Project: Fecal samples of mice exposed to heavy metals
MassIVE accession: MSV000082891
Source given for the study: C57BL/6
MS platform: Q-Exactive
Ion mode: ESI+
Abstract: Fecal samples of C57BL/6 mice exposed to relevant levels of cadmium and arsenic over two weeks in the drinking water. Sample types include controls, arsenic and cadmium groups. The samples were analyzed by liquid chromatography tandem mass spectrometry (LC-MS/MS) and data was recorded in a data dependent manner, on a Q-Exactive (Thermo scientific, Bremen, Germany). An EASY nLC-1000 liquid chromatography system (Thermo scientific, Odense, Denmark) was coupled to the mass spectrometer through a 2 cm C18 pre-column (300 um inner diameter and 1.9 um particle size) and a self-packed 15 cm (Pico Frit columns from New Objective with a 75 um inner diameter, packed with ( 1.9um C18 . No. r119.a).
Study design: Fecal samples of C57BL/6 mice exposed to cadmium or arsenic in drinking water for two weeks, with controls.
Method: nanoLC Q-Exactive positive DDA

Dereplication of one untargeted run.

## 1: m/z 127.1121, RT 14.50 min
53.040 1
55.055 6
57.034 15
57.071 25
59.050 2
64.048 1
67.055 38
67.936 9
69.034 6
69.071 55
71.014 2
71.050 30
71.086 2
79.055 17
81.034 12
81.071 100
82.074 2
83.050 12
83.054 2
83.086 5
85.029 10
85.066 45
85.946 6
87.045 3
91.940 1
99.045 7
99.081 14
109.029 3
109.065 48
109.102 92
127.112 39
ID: The ion is C8H15O+. Estimated probability 1.00.
Peak formulas, by exact mass: 55.055: C4H7+ | 57.034: C3H5O+ | 57.071: C4H9+ | 67.055: C5H7+ | 69.034: C4H5O+ | 69.071: C5H9+ | 71.050: C4H7O+ | 79.055: C6H7+ | 81.071: C6H9+ | 83.050: C5H7O+ | 83.086: C6H11+ | 85.066: C5H9O+ | 99.081: C6H11O+ | 109.102: C8H13+ | 127.112: C8H15O+ (precursor)

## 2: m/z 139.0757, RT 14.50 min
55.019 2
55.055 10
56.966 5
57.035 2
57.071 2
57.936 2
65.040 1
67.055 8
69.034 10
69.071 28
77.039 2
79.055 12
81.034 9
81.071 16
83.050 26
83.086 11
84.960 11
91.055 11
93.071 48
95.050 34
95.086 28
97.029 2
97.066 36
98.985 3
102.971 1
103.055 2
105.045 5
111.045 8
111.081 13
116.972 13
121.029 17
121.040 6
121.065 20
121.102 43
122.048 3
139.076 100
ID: Ion C8H11O2+, likely [M+H]+ of C8H10O2; structure open. Estimated probability 0.96.
Peak formulas, by exact mass: 55.019: C3H3O+ | 55.055: C4H7+ | 57.071: C4H9+ | 67.055: C5H7+ | 69.034: C4H5O+ | 69.071: C5H9+ | 79.055: C6H7+ | 81.034: C5H5O+ | 81.071: C6H9+ | 83.050: C5H7O+ | 83.086: C6H11+ | 91.055: C7H7+ | 93.071: C7H9+ | 95.050: C6H7O+ | 95.086: C7H11+ | 97.029: C5H5O2+ | 97.066: C6H9O+ | 103.055: C8H7+ | 111.045: C6H7O2+ | 111.081: C7H11O+ | 121.065: C8H9O+ | 139.076: C8H11O2+ (precursor)

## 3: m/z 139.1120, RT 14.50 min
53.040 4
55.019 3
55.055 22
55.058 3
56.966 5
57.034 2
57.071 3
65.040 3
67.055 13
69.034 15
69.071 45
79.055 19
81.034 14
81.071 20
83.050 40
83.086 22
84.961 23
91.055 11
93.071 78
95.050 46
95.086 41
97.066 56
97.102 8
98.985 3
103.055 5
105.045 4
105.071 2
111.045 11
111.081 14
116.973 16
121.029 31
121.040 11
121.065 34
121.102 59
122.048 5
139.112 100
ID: The ion is C9H15O+. Estimated probability 1.00.
Peak formulas, by exact mass: 53.040: C4H5+ | 55.055: C4H7+ | 57.071: C4H9+ | 67.055: C5H7+ | 69.034: C4H5O+ | 69.071: C5H9+ | 79.055: C6H7+ | 81.034: C5H5O+ | 81.071: C6H9+ | 83.050: C5H7O+ | 83.086: C6H11+ | 91.055: C7H7+ | 93.071: C7H9+ | 95.050: C6H7O+ | 95.086: C7H11+ | 97.066: C6H9O+ | 97.102: C7H13+ | 111.081: C7H11O+ | 121.102: C9H13+ | 139.112: C9H15O+ (precursor)

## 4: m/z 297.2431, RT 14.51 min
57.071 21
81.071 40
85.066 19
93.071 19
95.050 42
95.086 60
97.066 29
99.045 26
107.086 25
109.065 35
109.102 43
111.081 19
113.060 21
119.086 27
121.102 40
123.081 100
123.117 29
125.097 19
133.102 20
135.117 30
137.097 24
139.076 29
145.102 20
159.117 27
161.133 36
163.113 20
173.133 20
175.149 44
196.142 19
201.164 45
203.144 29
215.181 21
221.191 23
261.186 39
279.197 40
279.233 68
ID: The ion is C18H33O3+. Estimated probability 1.00.
Peak formulas, by exact mass: 57.071: C4H9+ | 81.071: C6H9+ | 85.066: C5H9O+ | 93.071: C7H9+ | 95.050: C6H7O+ | 95.086: C7H11+ | 97.066: C6H9O+ | 99.045: C5H7O2+ | 107.086: C8H11+ | 109.065: C7H9O+ | 109.102: C8H13+ | 111.081: C7H11O+ | 113.060: C6H9O2+ | 119.086: C9H11+ | 121.102: C9H13+ | 123.117: C9H15+ | 125.097: C8H13O+ | 133.102: C10H13+ | 135.117: C10H15+ | 137.097: C9H13O+ | 139.076: C8H11O2+ | 145.102: C11H13+ | 159.117: C12H15+ | 161.133: C12H17+ | 163.113: C11H15O+ | 201.164: C15H21+ | 215.181: C16H23+ | 221.191: C15H25O+ | 279.233: C18H31O2+

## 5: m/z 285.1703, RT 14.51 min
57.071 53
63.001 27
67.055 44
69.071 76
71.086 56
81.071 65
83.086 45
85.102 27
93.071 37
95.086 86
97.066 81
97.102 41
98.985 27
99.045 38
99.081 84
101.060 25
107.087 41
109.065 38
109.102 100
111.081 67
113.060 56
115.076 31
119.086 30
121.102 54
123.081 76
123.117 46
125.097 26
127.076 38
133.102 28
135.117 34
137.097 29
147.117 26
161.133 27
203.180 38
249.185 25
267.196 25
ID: The ion is C15H25O5+. Estimated probability 0.99.
Peak formulas, by exact mass: 57.071: C4H9+ | 67.055: C5H7+ | 69.071: C5H9+ | 71.086: C5H11+ | 81.071: C6H9+ | 83.086: C6H11+ | 85.102: C6H13+ | 93.071: C7H9+ | 95.086: C7H11+ | 97.066: C6H9O+ | 97.102: C7H13+ | 99.045: C5H7O2+ | 99.081: C6H11O+ | 101.060: C5H9O2+ | 107.087: C8H11+ | 109.065: C7H9O+ | 109.102: C8H13+ | 111.081: C7H11O+ | 113.060: C6H9O2+ | 115.076: C6H11O2+ | 119.086: C9H11+ | 121.102: C9H13+ | 123.117: C9H15+ | 125.097: C8H13O+ | 127.076: C7H11O2+ | 133.102: C10H13+ | 135.117: C10H15+ | 137.097: C9H13O+ | 147.117: C11H15+ | 161.133: C12H17+

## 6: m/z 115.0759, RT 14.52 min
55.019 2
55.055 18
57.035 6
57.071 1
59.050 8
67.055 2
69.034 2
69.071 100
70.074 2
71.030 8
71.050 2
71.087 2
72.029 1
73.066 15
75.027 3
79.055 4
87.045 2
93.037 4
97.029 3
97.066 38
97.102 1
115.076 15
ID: The ion is C6H11O2+. Estimated probability 1.00.
Peak formulas, by exact mass: 55.055: C4H7+ | 57.035: C3H5O+ | 59.050: C3H7O+ | 69.071: C5H9+ | 73.066: C4H9O+ | 79.055: C6H7+ | 97.066: C6H9O+ | 115.076: C6H11O2+ (precursor)

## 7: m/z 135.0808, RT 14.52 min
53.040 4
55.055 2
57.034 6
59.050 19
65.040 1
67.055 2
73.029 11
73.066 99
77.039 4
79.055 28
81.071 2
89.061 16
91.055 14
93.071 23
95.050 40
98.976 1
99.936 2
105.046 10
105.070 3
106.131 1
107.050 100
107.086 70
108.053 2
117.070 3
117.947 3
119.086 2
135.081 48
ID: The ion is C9H11O+. Estimated probability 1.00.
Peak formulas, by exact mass: 57.034: C3H5O+ | 59.050: C3H7O+ | 79.055: C6H7+ | 91.055: C7H7+ | 93.071: C7H9+ | 95.050: C6H7O+ | 107.050: C7H7O+ | 107.086: C8H11+ | 135.081: C9H11O+ (precursor)

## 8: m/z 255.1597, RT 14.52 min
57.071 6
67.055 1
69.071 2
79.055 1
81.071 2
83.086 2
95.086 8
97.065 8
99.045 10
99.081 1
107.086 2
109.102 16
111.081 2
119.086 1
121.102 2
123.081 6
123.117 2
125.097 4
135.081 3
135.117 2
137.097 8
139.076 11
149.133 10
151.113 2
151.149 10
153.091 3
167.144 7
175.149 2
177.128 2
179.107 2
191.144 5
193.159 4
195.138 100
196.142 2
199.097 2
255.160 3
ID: The ion is C14H23O4+. Estimated probability 0.99.
Peak formulas, by exact mass: 57.071: C4H9+ | 95.086: C7H11+ | 97.065: C6H9O+ | 99.045: C5H7O2+ | 109.102: C8H13+ | 137.097: C9H13O+ | 139.076: C8H11O2+ | 149.133: C11H17+ | 151.149: C11H19+ | 167.144: C11H19O+ | 191.144: C13H19O+ | 193.159: C13H21O+ | 195.138: C12H19O2+ | 255.160: C14H23O4+ (precursor)

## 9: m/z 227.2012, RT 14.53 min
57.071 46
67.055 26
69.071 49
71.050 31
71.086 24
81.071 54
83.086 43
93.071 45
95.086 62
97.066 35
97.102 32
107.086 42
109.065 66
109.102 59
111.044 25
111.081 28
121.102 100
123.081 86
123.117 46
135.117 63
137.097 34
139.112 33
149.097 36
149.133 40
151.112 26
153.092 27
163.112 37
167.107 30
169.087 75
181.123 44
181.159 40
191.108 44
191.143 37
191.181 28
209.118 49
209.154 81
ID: Ion C14H27O2+, likely [M+H]+ of C14H26O2; structure open. Likely class: Fatty Acyls. Estimated probability 0.93.
Peak formulas, by exact mass: 57.071: C4H9+ | 67.055: C5H7+ | 69.071: C5H9+ | 71.050: C4H7O+ | 71.086: C5H11+ | 81.071: C6H9+ | 83.086: C6H11+ | 93.071: C7H9+ | 95.086: C7H11+ | 97.066: C6H9O+ | 97.102: C7H13+ | 107.086: C8H11+ | 109.065: C7H9O+ | 109.102: C8H13+ | 111.081: C7H11O+ | 121.102: C9H13+ | 123.117: C9H15+ | 139.112: C9H15O+ | 149.133: C11H17+ | 181.159: C12H21O+ | 191.181: C14H23+

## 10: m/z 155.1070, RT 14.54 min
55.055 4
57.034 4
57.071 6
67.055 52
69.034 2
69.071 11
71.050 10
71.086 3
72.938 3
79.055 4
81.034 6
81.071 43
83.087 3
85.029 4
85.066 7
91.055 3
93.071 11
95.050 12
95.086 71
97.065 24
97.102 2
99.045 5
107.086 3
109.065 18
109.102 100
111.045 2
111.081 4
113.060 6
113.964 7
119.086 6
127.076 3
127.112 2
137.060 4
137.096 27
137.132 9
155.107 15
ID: The ion is C9H15O2+. Estimated probability 1.00.
Peak formulas, by exact mass: 55.055: C4H7+ | 57.034: C3H5O+ | 57.071: C4H9+ | 67.055: C5H7+ | 69.071: C5H9+ | 71.050: C4H7O+ | 81.034: C5H5O+ | 81.071: C6H9+ | 85.066: C5H9O+ | 93.071: C7H9+ | 95.050: C6H7O+ | 95.086: C7H11+ | 97.065: C6H9O+ | 99.045: C5H7O2+ | 109.065: C7H9O+ | 109.102: C8H13+ | 113.060: C6H9O2+ | 119.086: C9H11+ | 137.096: C9H13O+ | 155.107: C9H15O2+ (precursor)

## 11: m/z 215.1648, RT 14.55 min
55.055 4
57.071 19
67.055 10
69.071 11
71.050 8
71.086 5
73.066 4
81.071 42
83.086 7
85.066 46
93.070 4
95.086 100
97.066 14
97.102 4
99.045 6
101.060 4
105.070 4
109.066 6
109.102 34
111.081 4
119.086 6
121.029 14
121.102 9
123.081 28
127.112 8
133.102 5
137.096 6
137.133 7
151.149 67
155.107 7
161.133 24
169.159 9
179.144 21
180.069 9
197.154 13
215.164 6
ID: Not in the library, but it fragments like 3-Hydroxydecanoic acid (CCCCCCCC(O)CC(=O)O) offset by +26.0157 = +C2H2. Formula C12H22O3, [M+H]+. The link is tentative.
Peak formulas, by exact mass: 55.055: C4H7+ | 57.071: C4H9+ | 67.055: C5H7+ | 69.071: C5H9+ | 71.050: C4H7O+ | 71.086: C5H11+ | 73.066: C4H9O+ | 81.071: C6H9+ | 83.086: C6H11+ | 85.066: C5H9O+ | 93.070: C7H9+ | 95.086: C7H11+ | 97.066: C6H9O+ | 97.102: C7H13+ | 99.045: C5H7O2+ | 101.060: C5H9O2+ | 105.070: C8H9+ | 109.066: C7H9O+ | 109.102: C8H13+ | 111.081: C7H11O+ | 119.086: C9H11+ | 121.102: C9H13+ | 133.102: C10H13+ | 137.096: C9H13O+ | 137.133: C10H17+ | 161.133: C12H17+ | 179.144: C12H19O+ | 215.164: C12H23O3+ (precursor)

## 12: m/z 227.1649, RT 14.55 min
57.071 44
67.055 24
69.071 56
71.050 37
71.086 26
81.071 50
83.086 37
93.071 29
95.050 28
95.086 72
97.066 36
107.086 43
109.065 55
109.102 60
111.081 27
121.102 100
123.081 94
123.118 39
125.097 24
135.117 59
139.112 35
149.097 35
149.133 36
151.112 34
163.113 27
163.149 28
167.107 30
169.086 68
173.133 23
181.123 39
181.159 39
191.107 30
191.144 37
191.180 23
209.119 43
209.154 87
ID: Ion C13H23O3+, likely [M+H]+ of C13H22O3; structure open. Estimated probability 0.91.
Peak formulas, by exact mass: 57.071: C4H9+ | 67.055: C5H7+ | 69.071: C5H9+ | 71.050: C4H7O+ | 71.086: C5H11+ | 81.071: C6H9+ | 83.086: C6H11+ | 93.071: C7H9+ | 95.050: C6H7O+ | 95.086: C7H11+ | 97.066: C6H9O+ | 107.086: C8H11+ | 109.065: C7H9O+ | 109.102: C8H13+ | 111.081: C7H11O+ | 121.102: C9H13+ | 123.118: C9H15+ | 125.097: C8H13O+ | 135.117: C10H15+ | 139.112: C9H15O+ | 149.097: C10H13O+ | 149.133: C11H17+ | 151.112: C10H15O+ | 163.113: C11H15O+ | 163.149: C12H19+ | 167.107: C10H15O2+ | 169.086: C9H13O3+ | 173.133: C13H17+ | 181.123: C11H17O2+ | 181.159: C12H21O+ | 191.144: C13H19O+ | 209.154: C13H21O2+

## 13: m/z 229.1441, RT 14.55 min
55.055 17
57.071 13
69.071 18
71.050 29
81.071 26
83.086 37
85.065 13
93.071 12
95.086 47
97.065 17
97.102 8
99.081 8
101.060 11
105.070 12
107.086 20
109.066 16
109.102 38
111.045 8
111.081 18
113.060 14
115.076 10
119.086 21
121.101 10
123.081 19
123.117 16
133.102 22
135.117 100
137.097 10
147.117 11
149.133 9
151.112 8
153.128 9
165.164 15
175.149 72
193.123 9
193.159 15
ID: Ion C12H21O4+, likely [M+H]+ of C12H20O4; structure open. Estimated probability 0.94.
Peak formulas, by exact mass: 55.055: C4H7+ | 57.071: C4H9+ | 69.071: C5H9+ | 71.050: C4H7O+ | 81.071: C6H9+ | 83.086: C6H11+ | 85.065: C5H9O+ | 93.071: C7H9+ | 95.086: C7H11+ | 97.065: C6H9O+ | 97.102: C7H13+ | 99.081: C6H11O+ | 101.060: C5H9O2+ | 105.070: C8H9+ | 107.086: C8H11+ | 109.066: C7H9O+ | 109.102: C8H13+ | 111.045: C6H7O2+ | 111.081: C7H11O+ | 113.060: C6H9O2+ | 115.076: C6H11O2+ | 119.086: C9H11+ | 121.101: C9H13+ | 123.117: C9H15+ | 133.102: C10H13+ | 135.117: C10H15+ | 137.097: C9H13O+ | 147.117: C11H15+ | 149.133: C11H17+ | 151.112: C10H15O+ | 153.128: C10H17O+ | 193.123: C12H17O2+

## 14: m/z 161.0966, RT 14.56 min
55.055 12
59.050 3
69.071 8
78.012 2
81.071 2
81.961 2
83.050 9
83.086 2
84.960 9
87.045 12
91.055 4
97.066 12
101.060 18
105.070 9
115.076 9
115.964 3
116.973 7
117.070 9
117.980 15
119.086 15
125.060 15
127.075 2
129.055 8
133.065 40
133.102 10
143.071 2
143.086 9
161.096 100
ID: The ion is C11H13O+. Estimated probability 0.99.
Structure candidates for C11H14O2 [M+H-H2O]+, most likely first: 3-(4-ethylphenyl)propanoic Acid, CCc1ccc(CCC(=O)O)cc1 0.11 | Ethyl 3-phenylpropionate, CCOC(=O)CCc1ccccc1 0.04 | other 0.85
Peak formulas, by exact mass: 55.055: C4H7+ | 59.050: C3H7O+ | 69.071: C5H9+ | 81.071: C6H9+ | 83.050: C5H7O+ | 91.055: C7H7+ | 97.066: C6H9O+ | 105.070: C8H9+ | 117.070: C9H9+ | 119.086: C9H11+ | 133.065: C9H9O+ | 133.102: C10H13+ | 143.086: C11H11+ | 161.096: C11H13O+ (precursor)

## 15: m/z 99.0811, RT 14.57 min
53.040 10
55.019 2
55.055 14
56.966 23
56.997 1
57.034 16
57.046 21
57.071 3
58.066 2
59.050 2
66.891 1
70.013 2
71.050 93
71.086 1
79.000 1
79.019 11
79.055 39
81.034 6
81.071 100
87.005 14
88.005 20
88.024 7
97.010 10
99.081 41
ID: The ion is C6H11O+. Estimated probability 0.92.
Peak formulas, by exact mass: 53.040: C4H5+ | 55.055: C4H7+ | 57.034: C3H5O+ | 71.050: C4H7O+ | 81.071: C6H9+ | 99.081: C6H11O+ (precursor)

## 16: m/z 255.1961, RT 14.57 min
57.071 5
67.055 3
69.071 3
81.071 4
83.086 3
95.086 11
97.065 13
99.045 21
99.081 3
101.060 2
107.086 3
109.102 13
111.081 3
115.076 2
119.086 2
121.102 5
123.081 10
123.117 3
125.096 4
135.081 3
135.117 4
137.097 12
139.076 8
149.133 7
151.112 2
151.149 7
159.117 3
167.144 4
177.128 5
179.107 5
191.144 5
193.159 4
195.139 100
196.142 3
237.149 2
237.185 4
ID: The ion is C15H27O3+. Estimated probability 1.00.
Peak formulas, by exact mass: 57.071: C4H9+ | 95.086: C7H11+ | 97.065: C6H9O+ | 99.045: C5H7O2+ | 109.102: C8H13+ | 121.102: C9H13+ | 135.117: C10H15+ | 137.097: C9H13O+ | 139.076: C8H11O2+ | 149.133: C11H17+ | 151.149: C11H19+ | 167.144: C11H19O+ | 177.128: C12H17O+ | 191.144: C13H19O+ | 195.139: C12H19O2+ | 237.185: C15H25O2+

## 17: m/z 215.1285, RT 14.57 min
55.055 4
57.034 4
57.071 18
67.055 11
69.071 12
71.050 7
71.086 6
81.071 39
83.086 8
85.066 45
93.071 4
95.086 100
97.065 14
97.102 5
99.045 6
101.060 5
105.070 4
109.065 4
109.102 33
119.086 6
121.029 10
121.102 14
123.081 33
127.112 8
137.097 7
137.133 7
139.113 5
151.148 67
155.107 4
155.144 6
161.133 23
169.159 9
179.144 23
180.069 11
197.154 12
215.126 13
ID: Ion C11H19O4+, likely [M+H]+ of C11H18O4; structure open. Estimated probability 0.92.
Peak formulas, by exact mass: 55.055: C4H7+ | 57.034: C3H5O+ | 57.071: C4H9+ | 67.055: C5H7+ | 69.071: C5H9+ | 71.050: C4H7O+ | 71.086: C5H11+ | 81.071: C6H9+ | 83.086: C6H11+ | 85.066: C5H9O+ | 93.071: C7H9+ | 95.086: C7H11+ | 97.065: C6H9O+ | 97.102: C7H13+ | 99.045: C5H7O2+ | 101.060: C5H9O2+ | 109.102: C8H13+ | 119.086: C9H11+ | 121.102: C9H13+ | 127.112: C8H15O+ | 137.097: C9H13O+ | 137.133: C10H17+ | 139.113: C9H15O+ | 155.107: C9H15O2+

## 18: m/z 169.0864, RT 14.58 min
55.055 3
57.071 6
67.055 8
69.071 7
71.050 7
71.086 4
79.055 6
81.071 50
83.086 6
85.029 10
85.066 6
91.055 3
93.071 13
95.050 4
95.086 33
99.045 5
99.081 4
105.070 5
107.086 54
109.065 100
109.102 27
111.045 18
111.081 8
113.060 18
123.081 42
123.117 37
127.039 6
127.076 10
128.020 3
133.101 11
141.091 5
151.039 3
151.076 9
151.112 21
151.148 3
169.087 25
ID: The ion is C9H13O3+. Estimated probability 0.99.
Peak formulas, by exact mass: 57.071: C4H9+ | 67.055: C5H7+ | 69.071: C5H9+ | 71.050: C4H7O+ | 71.086: C5H11+ | 79.055: C6H7+ | 81.071: C6H9+ | 83.086: C6H11+ | 85.029: C4H5O2+ | 85.066: C5H9O+ | 93.071: C7H9+ | 95.050: C6H7O+ | 95.086: C7H11+ | 99.045: C5H7O2+ | 99.081: C6H11O+ | 105.070: C8H9+ | 107.086: C8H11+ | 109.065: C7H9O+ | 111.045: C6H7O2+ | 111.081: C7H11O+ | 113.060: C6H9O2+ | 127.039: C6H7O3+ | 127.076: C7H11O2+ | 141.091: C8H13O2+ | 151.076: C9H11O2+ | 169.087: C9H13O3+ (precursor)
